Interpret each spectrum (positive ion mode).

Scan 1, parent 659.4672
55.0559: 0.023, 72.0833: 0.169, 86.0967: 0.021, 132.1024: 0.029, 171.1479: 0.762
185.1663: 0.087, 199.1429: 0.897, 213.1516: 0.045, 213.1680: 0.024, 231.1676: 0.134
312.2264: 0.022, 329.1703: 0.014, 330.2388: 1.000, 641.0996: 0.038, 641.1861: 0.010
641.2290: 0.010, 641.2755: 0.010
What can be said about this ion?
Ion formula C32H63N6O8+; adduct and structure open. RT = 553 s.
Fragment ions: 330.2388: C16H32N3O4+

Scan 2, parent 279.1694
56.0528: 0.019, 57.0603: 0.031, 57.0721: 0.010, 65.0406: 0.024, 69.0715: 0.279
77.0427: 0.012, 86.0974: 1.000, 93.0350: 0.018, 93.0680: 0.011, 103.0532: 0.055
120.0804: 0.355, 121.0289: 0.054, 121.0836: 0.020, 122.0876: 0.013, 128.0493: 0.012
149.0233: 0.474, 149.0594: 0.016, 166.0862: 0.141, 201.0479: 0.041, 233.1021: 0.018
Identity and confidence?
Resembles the [M+H]+ spectrum of Valylphenylalanine (CC(C)C(N)C(=O)NC(Cc1ccccc1)C(=O)O, m/z 265.1547); the precursor differs by +CH2. 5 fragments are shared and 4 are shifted. So [M+H]+ of C15H22N2O3. Suggests one more CH2 (methylated form or homolog). The scaffold is a hypothesis. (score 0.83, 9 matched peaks). RT = 556 s.
Fragment ions: 166.0862: C9H12NO2+ | 149.0594: C9H9O2+ | 120.0804: C8H10N+ | 103.0532: C8H7+ | 86.0974: C5H12N+

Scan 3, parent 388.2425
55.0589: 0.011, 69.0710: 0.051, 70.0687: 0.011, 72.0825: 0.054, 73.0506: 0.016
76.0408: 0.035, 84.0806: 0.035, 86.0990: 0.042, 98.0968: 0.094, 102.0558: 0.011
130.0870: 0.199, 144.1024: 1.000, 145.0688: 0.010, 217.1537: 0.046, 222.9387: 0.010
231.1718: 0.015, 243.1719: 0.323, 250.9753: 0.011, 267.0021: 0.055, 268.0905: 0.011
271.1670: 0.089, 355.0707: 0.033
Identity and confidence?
C18H34N3O6+; most likely C18H33N3O6 as [M+H]+. No structure assigned. RT = 556 s.
Fragment ions: 271.1670: C13H23N2O4+ | 243.1719: C12H23N2O3+ | 217.1537: C10H21N2O3+ | 144.1024: C7H14NO2+ | 130.0870: C6H12NO2+ | 98.0968: C6H12N+ | 69.0710: C5H9+

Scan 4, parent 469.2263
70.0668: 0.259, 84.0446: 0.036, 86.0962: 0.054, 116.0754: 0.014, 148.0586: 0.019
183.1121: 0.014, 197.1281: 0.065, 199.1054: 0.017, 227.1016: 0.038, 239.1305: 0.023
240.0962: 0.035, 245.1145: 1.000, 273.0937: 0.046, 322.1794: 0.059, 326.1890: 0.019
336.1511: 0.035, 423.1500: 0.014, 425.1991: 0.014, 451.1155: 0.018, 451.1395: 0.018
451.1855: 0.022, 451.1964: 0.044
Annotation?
C21H33N4O8+; most likely C21H32N4O8 as [M+H]+. No structure assigned. Likely class: Polypeptides. RT = 557 s.
Candidates for C21H32N4O8 [M+H]+, with the chance of each: CCC(C)C(NC(=O)C1CCC(=O)N1)C(=O)N1CCCC1C(=O)NC(CCC(=O)O)C(=O)O (in silico): 0.14 | something else: 0.86
Fragment ions: 245.1145: C10H17N2O5+ | 197.1281: C10H17N2O2+ | 86.0962: C5H12N+

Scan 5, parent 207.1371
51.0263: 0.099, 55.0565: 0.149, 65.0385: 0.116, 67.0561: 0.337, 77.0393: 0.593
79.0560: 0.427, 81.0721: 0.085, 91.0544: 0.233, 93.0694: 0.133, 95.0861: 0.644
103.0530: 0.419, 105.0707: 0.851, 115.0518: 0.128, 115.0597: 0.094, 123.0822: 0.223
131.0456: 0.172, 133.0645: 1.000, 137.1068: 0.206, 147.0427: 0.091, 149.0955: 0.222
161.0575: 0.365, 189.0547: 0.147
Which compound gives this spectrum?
Ion formula C13H19O2+; adduct and structure open. RT = 560 s.
Fragment ions: 149.0955: C10H13O+ loss of C3H6O | 133.0645: C9H9O+ loss of C4H10O | 105.0707: C8H9+ | 95.0861: C7H11+ | 93.0694: C7H9+ | 91.0544: C7H7+ | 77.0393: C6H5+ | 65.0385: C5H5+

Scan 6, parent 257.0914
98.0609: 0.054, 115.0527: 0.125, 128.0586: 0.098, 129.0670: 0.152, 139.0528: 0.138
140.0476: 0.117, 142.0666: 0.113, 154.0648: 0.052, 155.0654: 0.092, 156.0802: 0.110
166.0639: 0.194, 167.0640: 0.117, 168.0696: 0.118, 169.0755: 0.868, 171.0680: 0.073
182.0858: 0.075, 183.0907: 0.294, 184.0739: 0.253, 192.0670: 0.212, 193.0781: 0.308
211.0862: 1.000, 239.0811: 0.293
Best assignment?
C14H13N2O3+; most likely C14H12N2O3 as [M+H]+. No structure assigned. RT = 560 s.
Fragment ions: 239.0811: C14H11N2O2+ loss of H2O | 211.0862: C13H11N2O+ loss of CH2O2 | 192.0670: C10H10NO3+ loss of C4H3N | 183.0907: C12H11N2+ loss of C2H2O3 | 169.0755: C11H9N2+ loss of C3H4O3 | 156.0802: C11H10N+ | 154.0648: C11H8N+ | 140.0476: C7H8O3+• | 98.0609: C5H8NO+

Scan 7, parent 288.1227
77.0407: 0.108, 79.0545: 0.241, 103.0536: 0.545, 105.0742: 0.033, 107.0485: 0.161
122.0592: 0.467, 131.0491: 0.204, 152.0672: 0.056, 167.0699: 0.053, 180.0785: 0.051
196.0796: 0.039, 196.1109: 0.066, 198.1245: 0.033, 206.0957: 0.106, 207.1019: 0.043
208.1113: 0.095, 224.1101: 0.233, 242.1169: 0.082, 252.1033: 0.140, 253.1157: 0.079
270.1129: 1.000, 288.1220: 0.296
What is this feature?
C16H18NO4+; most likely C16H17NO4 as [M+H]+. No structure assigned. RT = 561 s.
Fragment ions: 288.1220: C16H18NO4+ precursor | 270.1129: C16H16NO3+ loss of H2O | 252.1033: C16H14NO2+ loss of 2 H2O | 242.1169: C15H16NO2+ loss of CH2O2 | 208.1113: C15H14N+ loss of CH4O4 | 206.0957: C15H12N+ loss of CH6O4 | 196.1109: C14H14N+ loss of C2H4O4 | 167.0699: C9H11O3+ | 131.0491: C9H7O+ | 122.0592: C7H8NO+ | 107.0485: C7H7O+ | 103.0536: C8H7+ | 79.0545: C6H7+

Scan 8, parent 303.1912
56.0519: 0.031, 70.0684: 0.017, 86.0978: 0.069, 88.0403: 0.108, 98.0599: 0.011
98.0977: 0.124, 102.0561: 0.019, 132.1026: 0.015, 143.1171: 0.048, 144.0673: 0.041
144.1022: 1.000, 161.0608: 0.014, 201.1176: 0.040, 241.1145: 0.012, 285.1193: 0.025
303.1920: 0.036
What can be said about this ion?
C14H27N2O5+; most likely C14H26N2O5 as [M+H]+. No structure assigned. Likely class: Carboxylic acids and derivatives. RT = 561 s.
Fragment ions: 303.1920: C14H27N2O5+ precursor | 144.1022: C7H14NO2+ | 143.1171: C7H15N2O+ | 88.0403: C3H6NO2+

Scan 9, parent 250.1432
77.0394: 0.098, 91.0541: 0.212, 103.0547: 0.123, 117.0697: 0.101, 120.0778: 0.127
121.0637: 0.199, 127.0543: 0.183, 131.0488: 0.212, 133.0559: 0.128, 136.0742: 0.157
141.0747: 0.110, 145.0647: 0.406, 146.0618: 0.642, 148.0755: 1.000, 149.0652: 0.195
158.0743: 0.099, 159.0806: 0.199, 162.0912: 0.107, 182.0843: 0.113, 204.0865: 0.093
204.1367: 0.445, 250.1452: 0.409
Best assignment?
Ion formula C14H20NO3+; adduct and structure open. RT = 563 s.
Fragment ions: 250.1452: C14H20NO3+ precursor | 162.0912: C10H12NO+ loss of C4H8O2 | 159.0806: C11H11O+ loss of C3H9NO2 | 148.0755: C9H10NO+ | 145.0647: C10H9O+ | 131.0488: C9H7O+ | 127.0543: C10H7+ | 117.0697: C9H9+ | 103.0547: C8H7+ | 91.0541: C7H7+ | 77.0394: C6H5+

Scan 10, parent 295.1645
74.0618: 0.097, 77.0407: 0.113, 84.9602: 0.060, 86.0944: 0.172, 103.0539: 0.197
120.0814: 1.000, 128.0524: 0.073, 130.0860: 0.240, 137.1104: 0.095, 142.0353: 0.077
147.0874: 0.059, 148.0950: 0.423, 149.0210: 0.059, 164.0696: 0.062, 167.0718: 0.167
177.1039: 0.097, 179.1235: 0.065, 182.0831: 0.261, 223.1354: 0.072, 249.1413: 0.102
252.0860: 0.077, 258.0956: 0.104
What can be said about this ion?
C15H23N2O4+; most likely C15H22N2O4 as [M+H]+. No structure assigned. RT = 564 s.
Candidates for C15H22N2O4 [M+H]+, with the chance of each: CC(C)C(NC(=O)C(O)C(N)Cc1ccccc1)C(=O)O: 0.19 | CCCC(NC(=O)C(O)C(N)Cc1ccccc1)C(=O)O: 0.06 | something else: 0.75
Fragment ions: 182.0831: C12H10N2+• | 164.0696: C9H10NO2+ | 130.0860: C6H12NO2+ | 120.0814: C8H10N+ | 103.0539: C8H7+

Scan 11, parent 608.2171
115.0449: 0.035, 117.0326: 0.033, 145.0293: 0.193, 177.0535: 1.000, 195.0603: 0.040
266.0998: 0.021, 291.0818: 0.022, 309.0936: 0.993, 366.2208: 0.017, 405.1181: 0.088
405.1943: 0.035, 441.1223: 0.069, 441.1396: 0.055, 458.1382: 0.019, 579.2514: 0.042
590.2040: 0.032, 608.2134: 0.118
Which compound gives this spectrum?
C25H38NO16+; most likely C25H34O16 as [M+NH4]+. No structure assigned. Likely class: Cinnamic acids and derivatives. RT = 567 s.
Candidates for C25H34O16 [M+NH4]+, with the chance of each: COc1cc(C=CC(=O)OCC2OC(OC3C(O)COC(OC(CO)C(O)C(O)C=O)C3O)C(O)C2O)ccc1O: 0.05 | COc1cc(C=CC(=O)OCC2OC(OC3C(O)COC(OC4COC(O)C(O)C4O)C3O)C(O)C2O)ccc1O: 0.05 | something else: 0.90
Fragment ions: 608.2134: C25H38NO16+ precursor | 441.1396: C20H25O11+ | 441.1223: C16H25O14+ | 177.0535: C10H9O3+ | 145.0293: C9H5O2+

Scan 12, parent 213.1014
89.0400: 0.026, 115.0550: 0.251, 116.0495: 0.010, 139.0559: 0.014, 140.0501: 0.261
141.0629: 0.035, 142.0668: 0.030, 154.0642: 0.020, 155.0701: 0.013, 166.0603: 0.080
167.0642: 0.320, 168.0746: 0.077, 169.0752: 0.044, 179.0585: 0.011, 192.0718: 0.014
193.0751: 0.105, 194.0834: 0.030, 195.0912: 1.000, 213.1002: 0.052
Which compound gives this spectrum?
C13H13N2O+; most likely C13H12N2O as [M+H]+. No structure assigned. Likely class: Harmala alkaloids. RT = 569 s.
Candidates for C13H12N2O [M+H]+, with the chance of each: Cordysinin C, CC(O)c1nccc2c1[nH]c1ccccc12: 0.49 | 2-(9H-beta-Carbolin-1-yl)ethanol, OCCc1nccc2c1[nH]c1ccccc12: 0.07 | 2-(1H-perimidin-2-yl)ethanol, OCCC1=Nc2cccc3cccc(c23)N1: 0.06 | 1-(1H-perimidin-2-yl)ethanol, CC(O)C1=Nc2cccc3cccc(c23)N1: 0.05 | something else: 0.33
Fragment ions: 213.1002: C13H13N2O+ precursor | 195.0912: C13H11N2+ loss of H2O | 169.0752: C11H9N2+ loss of C2H4O | 140.0501: C10H6N+ loss of C3H7NO | 115.0550: C9H7+ loss of C4H6N2O

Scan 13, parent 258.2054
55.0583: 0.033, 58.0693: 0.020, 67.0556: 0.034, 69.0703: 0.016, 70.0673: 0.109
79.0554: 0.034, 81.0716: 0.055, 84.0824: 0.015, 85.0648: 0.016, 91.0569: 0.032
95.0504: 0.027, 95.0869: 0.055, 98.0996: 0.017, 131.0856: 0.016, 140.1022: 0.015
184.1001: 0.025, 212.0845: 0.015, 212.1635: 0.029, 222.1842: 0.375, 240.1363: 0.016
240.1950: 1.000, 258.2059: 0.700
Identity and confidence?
C14H28NO3+; most likely C14H27NO3 as [M+H]+. No structure assigned. RT = 569 s.
Candidates for C14H27NO3 [M+H]+, with the chance of each: CC1NC(CCCCCCCC(=O)O)CCC1O: 0.21 | something else: 0.79
Fragment ions: 258.2059: C14H28NO3+ precursor | 240.1950: C14H26NO2+ loss of H2O | 222.1842: C14H24NO+ loss of 2 H2O

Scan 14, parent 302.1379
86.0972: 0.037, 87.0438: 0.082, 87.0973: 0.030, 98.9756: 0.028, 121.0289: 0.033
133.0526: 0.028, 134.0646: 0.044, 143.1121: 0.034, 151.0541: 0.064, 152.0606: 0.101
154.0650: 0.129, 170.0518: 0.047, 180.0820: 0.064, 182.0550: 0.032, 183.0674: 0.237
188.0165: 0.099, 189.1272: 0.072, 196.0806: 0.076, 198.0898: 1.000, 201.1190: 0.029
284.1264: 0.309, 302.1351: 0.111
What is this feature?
Best formula C17H19NO4 as [M+H]+; not identified further. RT = 569 s.
Fragment ions: 284.1264: C17H18NO3+ loss of H2O | 198.0898: C10H14O4+• | 189.1272: C13H17O+ | 183.0674: C12H9NO+• | 180.0820: C13H10N+ | 154.0650: C11H8N+ | 151.0541: C12H7+ | 87.0438: C4H7O2+

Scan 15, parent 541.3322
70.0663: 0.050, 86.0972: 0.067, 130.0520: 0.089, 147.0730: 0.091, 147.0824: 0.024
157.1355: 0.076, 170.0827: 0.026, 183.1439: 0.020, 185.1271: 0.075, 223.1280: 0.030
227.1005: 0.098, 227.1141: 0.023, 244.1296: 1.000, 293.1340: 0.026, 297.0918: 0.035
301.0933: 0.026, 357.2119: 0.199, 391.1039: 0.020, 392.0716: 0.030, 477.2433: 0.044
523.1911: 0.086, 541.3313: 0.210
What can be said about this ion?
C25H45N6O7+; most likely C25H44N6O7 as [M+H]+. No structure assigned. Likely class: Polypeptides. RT = 571 s.
Fragment ions: 541.3313: C25H45N6O7+ precursor | 244.1296: C10H18N3O4+ | 86.0972: C5H12N+ | 70.0663: C4H8N+

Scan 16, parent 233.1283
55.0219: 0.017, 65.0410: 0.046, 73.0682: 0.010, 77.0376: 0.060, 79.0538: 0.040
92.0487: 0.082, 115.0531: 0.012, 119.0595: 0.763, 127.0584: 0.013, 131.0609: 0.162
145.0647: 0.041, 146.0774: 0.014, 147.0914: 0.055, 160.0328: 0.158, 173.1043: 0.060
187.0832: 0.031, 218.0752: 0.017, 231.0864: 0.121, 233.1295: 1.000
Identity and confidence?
C13H17N2O2+; most likely C13H16N2O2 as [M+H]+. No structure assigned. RT = 574 s.
Candidates for C13H16N2O2 [M+H]+, with the chance of each: Mofebutazone, CCCCC1C(=O)NN(c2ccccc2)C1=O: 0.22 | something else: 0.78
Fragment ions: 233.1295: C13H17N2O2+ precursor | 147.0914: C9H11N2+ loss of C4H6O2 | 145.0647: C10H9O+ loss of C3H8N2O | 131.0609: C8H7N2+ | 119.0595: C7H7N2+ | 92.0487: C6H6N+ | 79.0538: C6H7+ | 77.0376: C6H5+

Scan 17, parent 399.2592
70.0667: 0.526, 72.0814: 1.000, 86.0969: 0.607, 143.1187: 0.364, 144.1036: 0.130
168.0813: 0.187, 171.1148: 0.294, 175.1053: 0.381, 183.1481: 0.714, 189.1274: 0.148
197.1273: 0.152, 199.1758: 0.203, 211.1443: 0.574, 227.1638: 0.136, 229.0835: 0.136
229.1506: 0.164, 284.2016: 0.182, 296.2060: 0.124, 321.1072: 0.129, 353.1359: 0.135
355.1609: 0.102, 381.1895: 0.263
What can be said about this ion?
Ion formula C19H35N4O5+; adduct and structure open. RT = 574 s.
Candidates for C19H34N4O5 [M+H]+, with the chance of each: CCC(C)C(NC(=O)C1CCCN1C(=O)C(NC(=O)C(C)N)C(C)C)C(=O)O: 0.14 | something else: 0.86
Fragment ions: 284.2016: C17H24N4+• | 229.0835: C9H13N2O5+ | 227.1638: C13H23O3+ | 211.1443: C11H19N2O2+ | 197.1273: C10H17N2O2+ | 189.1274: C13H17O+ | 183.1481: C10H19N2O+ | 168.0813: C12H10N+ | 143.1187: C7H15N2O+ | 86.0969: C5H12N+ | 72.0814: C4H10N+

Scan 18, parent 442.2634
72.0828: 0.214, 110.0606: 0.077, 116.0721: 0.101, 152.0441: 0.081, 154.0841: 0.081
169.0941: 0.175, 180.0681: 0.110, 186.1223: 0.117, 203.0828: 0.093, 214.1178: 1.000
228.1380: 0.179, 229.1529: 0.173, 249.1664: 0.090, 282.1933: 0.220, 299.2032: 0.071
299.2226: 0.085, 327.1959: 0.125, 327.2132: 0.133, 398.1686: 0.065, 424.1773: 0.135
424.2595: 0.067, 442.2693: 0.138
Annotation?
C20H36N5O6+; most likely C20H35N5O6 as [M+H]+. No structure assigned. RT = 580 s.
Fragment ions: 442.2693: C20H36N5O6+ precursor | 327.1959: C19H25N3O2+• | 228.1380: C15H18NO+ | 214.1178: C9H16N3O3+ | 203.0828: C11H11N2O2+ | 180.0681: C12H8N2+• | 110.0606: C6H8NO+

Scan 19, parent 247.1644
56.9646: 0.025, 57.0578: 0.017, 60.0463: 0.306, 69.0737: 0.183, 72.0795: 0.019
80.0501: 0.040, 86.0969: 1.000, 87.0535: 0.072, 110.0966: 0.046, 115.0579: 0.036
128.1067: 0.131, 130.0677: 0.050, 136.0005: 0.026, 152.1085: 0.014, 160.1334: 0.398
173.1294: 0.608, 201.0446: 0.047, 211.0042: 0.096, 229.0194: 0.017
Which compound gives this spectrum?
C11H23N2O4+; most likely C11H22N2O4 as [M+H]+. No structure assigned. Likely class: Carboxylic acids and derivatives. RT = 582 s.
Candidates for C11H22N2O4 [M+H]+, with the chance of each: CCOC(=O)C(NC(=O)C(N)CO)C(C)CC (in silico): 0.19 | something else: 0.81
Fragment ions: 173.1294: C8H17N2O2+ loss of C3H6O2 | 160.1334: C8H18NO2+ loss of C3H5NO2 | 128.1067: C7H14NO+ | 110.0966: C7H12N+ | 86.0969: C5H12N+

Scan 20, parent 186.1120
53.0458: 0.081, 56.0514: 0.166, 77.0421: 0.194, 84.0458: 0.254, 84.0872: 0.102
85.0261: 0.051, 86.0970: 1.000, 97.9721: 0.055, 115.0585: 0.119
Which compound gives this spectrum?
C9H16NO3+; most likely C9H15NO3 as [M+H]+. No structure assigned. RT = 585 s.
Fragment ions: 86.0970: C5H12N+

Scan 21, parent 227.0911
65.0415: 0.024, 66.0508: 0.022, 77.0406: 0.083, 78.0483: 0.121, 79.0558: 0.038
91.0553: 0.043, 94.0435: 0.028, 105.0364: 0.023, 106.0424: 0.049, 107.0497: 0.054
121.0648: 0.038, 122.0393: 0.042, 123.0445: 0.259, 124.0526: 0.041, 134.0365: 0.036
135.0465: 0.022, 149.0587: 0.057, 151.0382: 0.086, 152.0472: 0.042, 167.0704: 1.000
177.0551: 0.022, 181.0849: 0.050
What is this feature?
C11H15O5+; most likely C11H14O5 as [M+H]+. No structure assigned. RT = 587 s.
Fragment ions: 181.0849: C10H13O3+ loss of CH2O2 | 167.0704: C9H11O3+ loss of C2H4O2 | 151.0382: C8H7O3+ loss of C3H8O2 | 149.0587: C9H9O2+ loss of C2H6O3 | 123.0445: C7H7O2+ | 107.0497: C7H7O+ | 91.0553: C7H7+

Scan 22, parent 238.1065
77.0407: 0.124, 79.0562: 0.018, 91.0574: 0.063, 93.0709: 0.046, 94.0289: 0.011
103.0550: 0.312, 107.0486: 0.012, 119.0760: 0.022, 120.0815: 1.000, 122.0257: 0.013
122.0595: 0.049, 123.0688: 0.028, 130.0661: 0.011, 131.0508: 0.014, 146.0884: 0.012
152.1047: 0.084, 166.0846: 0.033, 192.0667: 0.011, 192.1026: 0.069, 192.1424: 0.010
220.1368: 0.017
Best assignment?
C12H16NO4+; most likely C12H15NO4 as [M+H]+. No structure assigned. Likely class: Carboxylic acids and derivatives. RT = 588 s.
Fragment ions: 192.1026: C11H14NO2+ loss of CH2O2 | 122.0595: C7H8NO+ | 120.0815: C8H10N+ | 103.0550: C8H7+ | 93.0709: C7H9+

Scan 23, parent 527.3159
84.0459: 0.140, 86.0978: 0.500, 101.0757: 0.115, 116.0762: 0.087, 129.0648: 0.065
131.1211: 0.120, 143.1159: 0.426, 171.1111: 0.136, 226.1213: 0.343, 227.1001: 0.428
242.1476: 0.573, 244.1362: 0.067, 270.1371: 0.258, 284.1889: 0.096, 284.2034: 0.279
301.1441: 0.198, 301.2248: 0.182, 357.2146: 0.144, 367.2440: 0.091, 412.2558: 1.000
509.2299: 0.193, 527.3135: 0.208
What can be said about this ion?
C24H43N6O7+; most likely C24H42N6O7 as [M+H]+. No structure assigned. Likely class: Carboxylic acids and derivatives. RT = 589 s.
Fragment ions: 527.3135: C24H43N6O7+ precursor | 412.2558: C19H34N5O5+ | 357.2146: C16H29N4O5+ | 301.2248: C14H29N4O3+ | 242.1476: C6H20N5O5+

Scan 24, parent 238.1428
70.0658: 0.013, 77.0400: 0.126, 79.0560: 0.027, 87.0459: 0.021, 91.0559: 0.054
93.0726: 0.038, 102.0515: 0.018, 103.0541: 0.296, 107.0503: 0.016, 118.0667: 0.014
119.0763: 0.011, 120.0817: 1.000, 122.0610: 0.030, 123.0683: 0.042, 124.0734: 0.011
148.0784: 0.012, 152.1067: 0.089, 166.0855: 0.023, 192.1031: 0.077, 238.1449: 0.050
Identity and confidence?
C13H20NO3+; most likely C13H19NO3 as [M+H]+. No structure assigned. Likely class: Carboxylic acids and derivatives. RT = 591 s.
Fragment ions: 238.1449: C13H20NO3+ precursor | 192.1031: C11H14NO2+ loss of C2H6O | 152.1067: C9H14NO+ loss of C4H6O2 | 120.0817: C8H10N+ | 103.0541: C8H7+

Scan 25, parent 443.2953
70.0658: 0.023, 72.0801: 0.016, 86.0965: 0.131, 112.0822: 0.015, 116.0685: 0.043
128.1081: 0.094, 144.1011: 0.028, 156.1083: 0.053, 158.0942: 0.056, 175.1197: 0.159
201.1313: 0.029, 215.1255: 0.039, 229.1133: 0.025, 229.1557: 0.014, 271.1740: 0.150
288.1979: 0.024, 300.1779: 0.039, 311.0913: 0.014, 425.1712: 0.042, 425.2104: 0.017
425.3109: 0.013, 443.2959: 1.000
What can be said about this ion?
C20H39N6O5+; most likely C20H38N6O5 as [M+H]+. No structure assigned. Likely class: Polypeptides. RT = 596 s.
Candidates for C20H38N6O5 [M+H]+, with the chance of each: Leupeptin acid, CC(=O)NC(CC(C)C)C(=O)NC(CC(C)C)C(=O)NC(CCCN=C(N)N)C(=O)O: 0.19 | CCC(C)C(NC(C)=O)C(=O)NC(CC(C)C)C(=O)NC(CCCN=C(N)N)C(=O)O (in silico): 0.07 | something else: 0.74
Fragment ions: 443.2959: C20H39N6O5+ precursor | 300.1779: C13H24N4O4+• | 271.1740: C7H23N6O5+ | 229.1557: C11H21N2O3+ | 215.1255: C7H15N6O2+ | 175.1197: C6H15N4O2+ | 144.1011: C7H14NO2+ | 128.1081: C7H14NO+ | 86.0965: C5H12N+ | 72.0801: C4H10N+ | 70.0658: C4H8N+

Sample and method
Source given for the study: vinegar
Mass spectrometer: Agilent 5977B,  TripleTOF5600
Run details: material: commercial vinegar
Project: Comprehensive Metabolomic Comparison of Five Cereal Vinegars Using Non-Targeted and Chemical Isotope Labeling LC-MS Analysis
Keywords: GC-MS, LC-MS
